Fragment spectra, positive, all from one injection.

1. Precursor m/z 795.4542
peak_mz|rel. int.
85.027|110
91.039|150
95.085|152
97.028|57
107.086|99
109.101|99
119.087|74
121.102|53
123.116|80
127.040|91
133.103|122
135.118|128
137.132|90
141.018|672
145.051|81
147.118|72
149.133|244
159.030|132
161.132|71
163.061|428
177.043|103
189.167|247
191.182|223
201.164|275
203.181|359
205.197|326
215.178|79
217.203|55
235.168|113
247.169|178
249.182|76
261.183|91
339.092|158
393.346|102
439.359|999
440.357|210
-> [M+H]+ of C42H66O14: Zingibroside R1, CC1(C)CCC2(C(=O)O)CCC3(C)C(=CCC4C5(C)CCC(OC6OC(C(=O)O)C(O)C(O)C6OC6OC(CO)C(O)C(O)C6O)C(C)(C)C5CCC43C)C2C1, or an isomer much like it. Class: Prenol lipids. RT = 2.9 min.
Possible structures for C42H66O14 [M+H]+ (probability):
Zingibroside R1, CC1(C)CCC2(C(=O)O)CCC3(C)C(=CCC4C5(C)CCC(OC6OC(C(=O)O)C(O)C(O)C6OC6OC(CO)C(O)C(O)C6O)C(C)(C)C5CCC43C)C2C1, p=0.36
CC1(C)CCC2(C(=O)O)CCC3(C)C(=CCC4C5(C)CCC(OC6OC(C(=O)O)C(O)C(OC7OC(CO)C(O)C(O)C7O)C6O)C(C)(C)C5CCC43C)C2C1, p=0.10
Calendulaglycoside E, CC1(C)CCC2(C(=O)O)CCC3(C)C(=CCC4C5(C)CCC(OC6OC(C(=O)O)C(OC7OC(CO)C(O)C(O)C7O)C(O)C6O)C(C)(C)C5CCC43C)C2C1, p=0.08
CC1CCC2(C(=O)OC3OC(CO)C(O)C(O)C3O)CCC3(C)C(=CCC4C5(C)CCC(OC6OC(C(=O)O)C(O)C(O)C6O)C(C)(C)C5CCC43C)C2C1C, p=0.06
other, p=0.40

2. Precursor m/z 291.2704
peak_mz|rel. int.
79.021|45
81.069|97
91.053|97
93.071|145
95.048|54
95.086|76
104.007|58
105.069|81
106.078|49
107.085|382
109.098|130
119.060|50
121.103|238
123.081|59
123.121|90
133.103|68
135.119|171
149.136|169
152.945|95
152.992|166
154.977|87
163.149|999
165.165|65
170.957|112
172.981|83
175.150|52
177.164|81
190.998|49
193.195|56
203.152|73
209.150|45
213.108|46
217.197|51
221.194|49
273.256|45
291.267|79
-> The ion is C20H35O+. RT = 3.5 min

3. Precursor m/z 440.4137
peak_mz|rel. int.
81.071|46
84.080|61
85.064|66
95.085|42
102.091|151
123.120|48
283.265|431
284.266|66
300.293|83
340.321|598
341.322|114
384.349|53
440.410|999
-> C27H54NO3+; most likely C27H53NO3 as [M+H]+. No structure assigned. RT = 4.0 min.
Possible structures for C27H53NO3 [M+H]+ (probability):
CCCCCCCCCCCCCCCC(=O)OCCN1C(C)(C)CC(O)CC1(C)C (in silico), p=0.20
other, p=0.80

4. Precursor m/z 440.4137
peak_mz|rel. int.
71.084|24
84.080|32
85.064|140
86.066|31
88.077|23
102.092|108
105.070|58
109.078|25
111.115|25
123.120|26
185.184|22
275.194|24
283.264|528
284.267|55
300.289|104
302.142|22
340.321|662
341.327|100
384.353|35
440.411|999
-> C27H54NO3+; most likely C27H53NO3 as [M+H]+. No structure assigned. RT = 4.1 min.
Possible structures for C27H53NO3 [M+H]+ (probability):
CCCCCCCCCCCCCCCC(=O)OCCN1C(C)(C)CC(O)CC1(C)C (in silico), p=0.20
other, p=0.80

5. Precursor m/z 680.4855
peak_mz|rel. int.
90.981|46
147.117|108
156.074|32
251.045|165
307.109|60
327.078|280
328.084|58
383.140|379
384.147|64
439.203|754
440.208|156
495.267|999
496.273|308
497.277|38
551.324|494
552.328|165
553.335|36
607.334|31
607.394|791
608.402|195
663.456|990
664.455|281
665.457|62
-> The ion is C42H67NO4P+. RT = 6.9 min

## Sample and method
Mass spectrometer: Maxis II HD Bruker q-TOF
Run type: standard
Title: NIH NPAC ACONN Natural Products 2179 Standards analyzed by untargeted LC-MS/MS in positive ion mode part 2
Keywords: Standards, Natural Products, NIH, Spectral libraries, Pure compounds
